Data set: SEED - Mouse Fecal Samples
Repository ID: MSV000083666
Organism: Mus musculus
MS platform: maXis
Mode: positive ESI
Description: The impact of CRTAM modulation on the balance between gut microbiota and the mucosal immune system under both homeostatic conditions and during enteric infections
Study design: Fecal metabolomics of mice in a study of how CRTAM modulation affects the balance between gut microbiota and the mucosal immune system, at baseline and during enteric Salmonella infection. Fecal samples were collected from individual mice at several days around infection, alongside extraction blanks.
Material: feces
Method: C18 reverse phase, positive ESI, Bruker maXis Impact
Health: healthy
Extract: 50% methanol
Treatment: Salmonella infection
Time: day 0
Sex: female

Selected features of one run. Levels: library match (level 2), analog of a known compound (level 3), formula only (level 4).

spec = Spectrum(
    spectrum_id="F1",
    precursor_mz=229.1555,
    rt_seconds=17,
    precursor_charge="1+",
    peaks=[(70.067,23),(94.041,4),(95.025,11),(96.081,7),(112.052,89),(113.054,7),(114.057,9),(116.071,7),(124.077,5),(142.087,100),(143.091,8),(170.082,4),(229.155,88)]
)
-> Composition C11H21N2O3+; not identified further. (p = 0.91).
Fragment ions: 229.155 precursor; 170.082 C8H12NO3+; 142.087 C7H12NO2+; 124.077 C7H10NO+; 116.071 C5H10NO2+; 96.081 C6H10N+; 95.025 C4H3N2O+
Chance of each structure: Tmap, CC(C(=O)N1CCCC1C(=O)[O-])[N+](C)(C)C as [M]+, p=0.43; C[N+](C)(C)CCC(=O)N1CCCC1C(=O)O as [M]+ (in silico), p=0.05; none of these, p=0.52

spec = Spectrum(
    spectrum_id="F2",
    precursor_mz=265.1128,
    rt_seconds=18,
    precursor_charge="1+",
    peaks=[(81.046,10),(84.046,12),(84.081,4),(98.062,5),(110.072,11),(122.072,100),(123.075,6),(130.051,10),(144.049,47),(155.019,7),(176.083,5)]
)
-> Best ion formula, uncertain: C12H17N4OS+. (p = 0.80).
Fragment ions: 176.083 C9H10N3O+; 144.049 C6H10NOS+; 122.072 C6H8N3+; 110.072 C5H8N3+; 98.062 C5H8NO+; 84.081 C5H10N+; 84.046 C4H6NO+; 81.046 C4H5N2+

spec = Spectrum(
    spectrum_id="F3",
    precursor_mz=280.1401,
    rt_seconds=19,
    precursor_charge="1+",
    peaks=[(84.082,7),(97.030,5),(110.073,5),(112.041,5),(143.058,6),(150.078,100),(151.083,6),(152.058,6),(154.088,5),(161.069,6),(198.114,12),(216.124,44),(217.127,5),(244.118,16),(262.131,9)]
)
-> Ion C11H22NO7+, likely [M+H]+ of C11H21NO7; structure open. (p = 0.94).
Fragment ions: 262.131 C11H20NO6+; 244.118 C11H18NO5+; 216.124 C10H18NO4+; 198.114 C10H16NO3+; 154.088 C8H12NO2+; 150.078 C5H12NO4+; 112.041 C5H6NO2+; 97.030 C5H5O2+; 84.082 C5H10N+
Chance of each structure for C11H21NO7 [M+H]+: N-(1-Deoxy-1-fructosyl)valine, CC(C)C(NCC1(O)OC(CO)C(O)C1O)C(=O)O, p=0.09; CC(C)C(NCC(=O)C(O)C(O)C(O)CO)C(=O)O, p=0.08; CC(C)C(NC(C=O)C(O)C(O)C(O)CO)C(=O)O, p=0.07; N-(1-deoxy-fructopyranos-1-yl)-valine betaine, CC(C)C(NCC1(O)OCC(O)C(O)C1O)C(=O)O, p=0.06; none of these, p=0.70

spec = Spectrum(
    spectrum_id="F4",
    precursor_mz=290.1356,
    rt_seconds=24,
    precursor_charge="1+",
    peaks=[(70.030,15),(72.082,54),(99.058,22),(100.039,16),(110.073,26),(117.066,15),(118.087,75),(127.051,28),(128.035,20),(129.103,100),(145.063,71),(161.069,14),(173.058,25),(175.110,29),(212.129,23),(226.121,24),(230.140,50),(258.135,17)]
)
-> Ion C11H20N3O6+, likely [M+H]+ of C11H19N3O6; structure open. (p = 0.97).
Fragment ions: 226.121 C10H16N3O3+; 175.110 C7H15N2O3+; 173.058 C6H9N2O4+; 145.063 C5H9N2O3+; 129.103 C6H13N2O+; 128.035 C5H6NO3+; 127.051 C5H7N2O2+; 118.087 C5H12NO2+; 117.066 C4H9N2O2+; 100.039 C4H6NO2+; 72.082 C4H10N+; 70.030 C3H4NO+
Chance of each structure for C11H19N3O6 [M+H]+: Asp-Gly-Val, CC(C)C(NC(=O)CNC(=O)C(N)CC(=O)O)C(=O)O, p=0.10; CC(C)C(NC(=O)CNC(=O)CC(N)C(=O)O)C(=O)O (in silico), p=0.07; none of these, p=0.83

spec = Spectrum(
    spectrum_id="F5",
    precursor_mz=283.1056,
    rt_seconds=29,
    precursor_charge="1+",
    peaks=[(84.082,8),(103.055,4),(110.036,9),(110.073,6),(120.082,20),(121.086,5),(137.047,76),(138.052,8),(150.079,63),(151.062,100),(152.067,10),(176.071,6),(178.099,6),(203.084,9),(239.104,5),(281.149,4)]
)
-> Ion C11H15N4O5+, likely [M+H]+ of C11H14N4O5; structure open. (p = 0.93).
Fragment ions: 178.099 C9H12N3O+; 151.062 C6H7N4O+; 137.047 C5H5N4O+; 120.082 C8H10N+; 110.073 C5H8N3+; 110.036 C4H4N3O+; 103.055 C8H7+; 84.082 C5H10N+
Chance of each structure for C11H14N4O5 [M+H]+: 1-Methylinosine, Cn1cnc2c(ncn2C2OC(CO)C(O)C2O)c1=O, p=0.06; 6-O-methylinosine, COc1ncnc2c1ncn2C1OC(CO)C(O)C1O, p=0.05; none of these, p=0.89

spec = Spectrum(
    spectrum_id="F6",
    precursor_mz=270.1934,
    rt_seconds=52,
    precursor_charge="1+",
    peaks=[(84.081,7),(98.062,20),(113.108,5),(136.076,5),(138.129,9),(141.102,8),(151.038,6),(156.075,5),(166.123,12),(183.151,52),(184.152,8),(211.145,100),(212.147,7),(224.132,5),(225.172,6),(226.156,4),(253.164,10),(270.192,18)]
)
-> Ion C12H24N5O2+, likely [M+H]+ of C12H23N5O2; structure open. (p = 0.95).
Fragment ions: 270.192 precursor; 226.156 C11H20N3O2+; 225.172 C11H21N4O+; 211.145 C11H19N2O2+; 183.151 C10H19N2O+; 166.123 C10H16NO+; 138.129 C9H16N+; 136.076 C8H10NO+; 113.108 C6H13N2+; 98.062 C5H8NO+; 84.081 C5H10N+
Chance of each structure for C12H23N5O2 [M+H]+: cyclo(L-Leu-Arg), CC(C)CC1NC(=O)C(CCCNC(=N)N)NC1=O, p=0.44; CCC(C)C1NC(=O)C(CCCNC(=N)N)NC1=O (in silico), p=0.07; none of these, p=0.49

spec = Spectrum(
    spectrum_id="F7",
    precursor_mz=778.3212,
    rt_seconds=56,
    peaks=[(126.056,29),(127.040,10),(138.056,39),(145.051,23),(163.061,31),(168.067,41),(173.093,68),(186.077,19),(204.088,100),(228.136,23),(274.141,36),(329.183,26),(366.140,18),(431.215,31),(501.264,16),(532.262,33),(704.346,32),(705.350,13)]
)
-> Not annotated.

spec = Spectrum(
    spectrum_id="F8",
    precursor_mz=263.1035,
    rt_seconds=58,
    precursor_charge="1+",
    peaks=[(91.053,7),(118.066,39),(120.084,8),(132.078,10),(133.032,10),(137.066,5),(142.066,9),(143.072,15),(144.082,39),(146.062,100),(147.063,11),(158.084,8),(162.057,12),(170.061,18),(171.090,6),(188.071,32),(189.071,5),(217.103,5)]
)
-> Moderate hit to Konbamidin, O=C(O)CNC(Cc1c[nH]c2ccccc12)C(=O)O; C13H14N2O4 as [M+H]+. The formula is firmer than the structure.
Fragment ions: 188.071 C11H10NO2+; 170.061 C11H8NO+; 146.062 C9H8NO+; 144.082 C10H10N+; 118.066 C8H8N+

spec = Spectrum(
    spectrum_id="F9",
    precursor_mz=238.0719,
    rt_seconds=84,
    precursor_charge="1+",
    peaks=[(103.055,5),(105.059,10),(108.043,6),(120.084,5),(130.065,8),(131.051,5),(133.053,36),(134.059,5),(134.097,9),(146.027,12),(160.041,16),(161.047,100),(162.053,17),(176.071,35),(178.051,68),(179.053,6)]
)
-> Ion C11H12NO5+, likely [M+H]+ of C11H11NO5; structure open. (p = 0.97).
Fragment ions: 178.051 C9H8NO3+; 176.071 C10H10NO2+; 160.041 C9H6NO2+; 131.051 C9H7O+; 130.065 C9H8N+; 103.055 C8H7+

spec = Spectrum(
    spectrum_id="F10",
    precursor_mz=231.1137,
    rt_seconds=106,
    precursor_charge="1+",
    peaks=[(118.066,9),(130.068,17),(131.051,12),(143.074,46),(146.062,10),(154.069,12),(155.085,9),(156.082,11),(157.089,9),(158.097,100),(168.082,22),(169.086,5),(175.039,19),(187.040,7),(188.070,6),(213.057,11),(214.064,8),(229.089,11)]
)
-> C13H14N2O2, [M+H]+: Tetrahydroharman-3-carboxylic acid or an isomer (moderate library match). CC1NC(C(=O)O)Cc2c1[nH]c1ccccc21.
Fragment ions: 188.070 C11H10NO2+; 168.082 C12H10N+; 158.097 C11H12N+; 156.082 C11H10N+; 146.062 C9H8NO+; 118.066 C8H8N+

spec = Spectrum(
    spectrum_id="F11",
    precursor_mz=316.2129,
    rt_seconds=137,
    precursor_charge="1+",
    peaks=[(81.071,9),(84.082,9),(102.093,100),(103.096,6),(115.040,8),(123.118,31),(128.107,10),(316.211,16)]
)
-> Ion C16H30NO5+, likely [M+H]+ of C16H29NO5; structure open. (p = 0.90).
Fragment ions: 316.211 precursor; 128.107 C7H14NO+; 123.118 C9H15+; 115.040 C5H7O3+; 102.093 C5H12NO+; 84.082 C5H10N+; 81.071 C6H9+
Chance of each structure for C16H29NO5 [M+H]+: COC(=O)CCC(=O)OCCN1C(C)(C)CC(O)CC1(C)C, p=0.11; CC1(C)CC(OC(=O)CCCC(=O)O)CC(C)(C)N1CCO (in silico), p=0.03; COC(=O)CCC(=O)OC1CC(C)(C)N(CCO)C(C)(C)C1 (in silico), p=0.03; none of these, p=0.83

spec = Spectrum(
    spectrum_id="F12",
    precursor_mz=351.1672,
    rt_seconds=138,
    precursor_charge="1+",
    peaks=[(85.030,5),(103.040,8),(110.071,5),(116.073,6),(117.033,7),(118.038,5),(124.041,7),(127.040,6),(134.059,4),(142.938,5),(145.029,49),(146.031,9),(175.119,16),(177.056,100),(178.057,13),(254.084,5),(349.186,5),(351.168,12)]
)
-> Ion C16H23N4O5+, likely [M+H]+ of C16H22N4O5; structure open. (p = 0.94).
Fragment ions: 351.168 precursor; 254.084 C15H12NO3+; 177.056 C10H9O3+; 175.119 C6H15N4O2+; 145.029 C9H5O2+; 127.040 C6H7O3+; 124.041 C6H6NO2+; 103.040 C4H7O3+; 85.030 C4H5O2+
Chance of each structure for C16H22N4O5 [M+H]+: COc1cc(C=CC(=O)NC(CCCNC(=N)N)C(=O)O)ccc1O (in silico), p=0.20; COc1ccc(C=CC(=O)NC(CCCN=C(N)N)C(=O)O)cc1O, p=0.06; none of these, p=0.74

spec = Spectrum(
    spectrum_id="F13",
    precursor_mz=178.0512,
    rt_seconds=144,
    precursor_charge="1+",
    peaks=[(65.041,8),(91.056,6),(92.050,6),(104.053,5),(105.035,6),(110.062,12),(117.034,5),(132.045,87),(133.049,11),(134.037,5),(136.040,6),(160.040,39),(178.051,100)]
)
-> Ion C9H8NO3+, likely [M+H]+ of C9H7NO3; structure open. (p = 0.97).
Fragment ions: 178.051 precursor; 160.040 C9H6NO2+; 136.040 C7H6NO2+; 132.045 C8H6NO+; 117.034 C8H5O+; 105.035 C7H5O+; 92.050 C6H6N+; 91.056 C7H7+
Chance of each structure for C9H7NO3 [M+H]+: 4,8-dihydroxy-1H-quinolin-2-one, O=c1cc(O)c2cccc(O)c2[nH]1, p=0.09; 4,6-dihydroxy-1H-quinolin-2-one, O=c1cc(O)c2cc(O)ccc2[nH]1, p=0.06; none of these, p=0.85

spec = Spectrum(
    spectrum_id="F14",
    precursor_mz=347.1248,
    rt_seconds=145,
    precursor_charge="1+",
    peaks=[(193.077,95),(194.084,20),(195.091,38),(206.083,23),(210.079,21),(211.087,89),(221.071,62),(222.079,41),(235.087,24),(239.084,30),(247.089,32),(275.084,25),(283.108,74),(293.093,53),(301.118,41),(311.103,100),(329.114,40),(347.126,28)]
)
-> Ion C17H19N2O6+, likely [M+H]+ of C17H18N2O6; structure open. (p = 0.98).
Fragment ions: 347.126 precursor; 329.114 C17H17N2O5+; 311.103 C17H15N2O4+; 301.118 C16H17N2O4+; 293.093 C17H13N2O3+; 283.108 C16H15N2O3+; 275.084 C17H11N2O2+; 247.089 C16H11N2O+; 239.084 C14H11N2O2+; 235.087 C15H11N2O+; 222.079 C11H12NO4+; 221.071 C14H9N2O+; 211.087 C13H11N2O+; 210.079 C10H12NO4+; 206.083 C11H12NO3+; 194.084 C10H12NO3+; 193.077 C13H9N2+
Chance of each structure for C17H18N2O6 [M+H]+: O=C(O)c1cc2c([nH]c3ccccc32)c(C(O)CC(O)C(O)CO)n1 (in silico), p=0.14; none of these, p=0.86

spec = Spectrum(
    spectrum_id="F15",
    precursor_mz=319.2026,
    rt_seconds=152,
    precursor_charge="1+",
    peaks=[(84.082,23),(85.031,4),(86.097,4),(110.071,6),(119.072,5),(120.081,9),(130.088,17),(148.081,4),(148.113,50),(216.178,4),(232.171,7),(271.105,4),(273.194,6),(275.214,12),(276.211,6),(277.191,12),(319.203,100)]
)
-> Ion C18H27N2O3+, likely [M+H]+ of C18H26N2O3; structure open. (p = 0.76).
Fragment ions: 319.203 precursor; 277.191 C16H25N2O2+; 275.214 C17H27N2O+; 232.171 C15H22NO+; 148.113 C10H14N+; 130.088 C6H12NO2+; 120.081 C8H10N+; 119.072 C5H11O3+; 86.097 C5H12N+; 84.082 C5H10N+

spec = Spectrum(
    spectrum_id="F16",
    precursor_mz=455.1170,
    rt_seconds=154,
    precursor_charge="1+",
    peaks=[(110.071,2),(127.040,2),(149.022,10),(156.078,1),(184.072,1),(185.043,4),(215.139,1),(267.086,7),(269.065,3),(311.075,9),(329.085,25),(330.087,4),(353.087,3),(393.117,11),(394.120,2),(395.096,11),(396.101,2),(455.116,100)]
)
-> Tentative: Licoagroside B (C18H24O12, [M+Na]+), Cc1occc(=O)c1OC1OC(COC(=O)CC(C)(O)CC(=O)O)C(O)C(O)C1O, or a close isomer.
Fragment ions: 455.116 precursor; 395.096 C16H20NaO10+; 393.117 C17H22NaO9+; 329.085 C12H18NaO9+; 311.075 C12H16NaO8+; 185.043 C6H10NaO5+; 149.022 C6H6NaO3+; 127.040 C6H7O3+

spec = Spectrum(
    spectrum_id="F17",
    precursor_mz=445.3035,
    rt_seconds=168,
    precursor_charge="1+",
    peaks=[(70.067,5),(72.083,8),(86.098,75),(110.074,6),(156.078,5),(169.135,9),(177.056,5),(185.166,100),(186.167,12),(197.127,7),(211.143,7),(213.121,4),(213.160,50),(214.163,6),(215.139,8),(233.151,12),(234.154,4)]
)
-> Ion C21H41N4O6+, likely [M+H]+ of C21H40N4O6; structure open. (p = 0.94).
Fragment ions: 233.151 C10H21N2O4+; 215.139 C10H19N2O3+; 213.160 C11H21N2O2+; 213.121 C5H17N4O5+; 211.143 C6H19N4O4+; 185.166 C10H21N2O+; 177.056 C10H9O3+; 169.135 C9H17N2O+; 156.078 C6H10N3O2+; 86.098 C5H12N+; 70.067 C4H8N+

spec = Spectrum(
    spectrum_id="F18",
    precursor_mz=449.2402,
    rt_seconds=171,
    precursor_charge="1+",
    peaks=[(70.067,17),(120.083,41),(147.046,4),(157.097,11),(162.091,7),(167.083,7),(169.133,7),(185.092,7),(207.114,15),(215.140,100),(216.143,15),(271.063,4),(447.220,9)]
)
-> Ion C22H33N4O6+, likely [M+H]+ of C22H32N4O6; structure open. (p = 0.97).
Fragment ions: 215.140 C10H19N2O3+; 207.114 C11H15N2O2+; 185.092 C8H13N2O3+; 169.133 C9H17N2O+; 167.083 C8H11N2O2+; 157.097 C7H13N2O2+; 147.046 C9H7O2+; 120.083 C8H10N+; 70.067 C4H8N+
Chance of each structure for C22H32N4O6 [M+H]+: CC(C)C(NC(=O)C1CCCN1C(=O)C(CO)NC(=O)C(N)Cc1ccccc1)C(=O)O (in silico), p=0.20; none of these, p=0.80

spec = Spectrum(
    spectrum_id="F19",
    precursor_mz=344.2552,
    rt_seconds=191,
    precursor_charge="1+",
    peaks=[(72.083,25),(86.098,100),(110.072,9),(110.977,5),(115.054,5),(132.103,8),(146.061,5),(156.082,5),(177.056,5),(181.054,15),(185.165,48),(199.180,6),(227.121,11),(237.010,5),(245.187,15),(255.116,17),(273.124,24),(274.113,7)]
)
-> Composition C17H34N3O4+; not identified further. (p = 0.94).
Fragment ions: 245.187 C12H25N2O3+; 185.165 C10H21N2O+; 177.056 C10H9O3+; 156.082 C11H10N+; 146.061 C9H8NO+; 132.103 C6H14NO2+; 115.054 C9H7+; 110.072 C5H8N3+; 86.098 C5H12N+
Chance of each structure for C17H33N3O4 [M+H]+: Leu-Val-Ile, CCC(C)C(NC(=O)C(NC(=O)C(N)CC(C)C)C(C)C)C(=O)O, p=0.13; Val-Ile-Leu, CCC(C)C(NC(=O)C(N)C(C)C)C(=O)NC(CC(C)C)C(=O)O, p=0.07; Val-Ile-Ile, CCC(C)C(NC(=O)C(NC(=O)C(N)C(C)C)C(C)CC)C(=O)O, p=0.05; CCCC(N)C(=O)NC(C(=O)NC(C(=O)O)C(C)CC)C(C)CC (in silico), p=0.04; none of these, p=0.71

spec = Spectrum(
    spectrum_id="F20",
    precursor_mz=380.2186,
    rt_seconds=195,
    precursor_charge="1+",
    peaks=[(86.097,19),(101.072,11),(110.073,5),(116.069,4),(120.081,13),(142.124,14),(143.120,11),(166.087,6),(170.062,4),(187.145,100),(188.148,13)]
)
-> Ion C19H30N3O5+, likely [M+H]+ of C19H29N3O5; structure open. (p = 0.95).
Fragment ions: 187.145 C9H19N2O2+; 170.062 C11H8NO+; 166.087 C9H12NO2+; 143.120 C7H15N2O+; 142.124 C8H16NO+; 120.081 C8H10N+; 101.072 C4H9N2O+; 86.097 C5H12N+
Chance of each structure for C19H29N3O5 [M+H]+: Thr-Ile-Phe, CCC(C)C(NC(=O)C(N)C(C)O)C(=O)NC(Cc1ccccc1)C(=O)O, p=0.44; Thr-Leu-Phe, CC(C)CC(NC(=O)C(N)C(C)O)C(=O)NC(Cc1ccccc1)C(=O)O, p=0.07; none of these, p=0.49
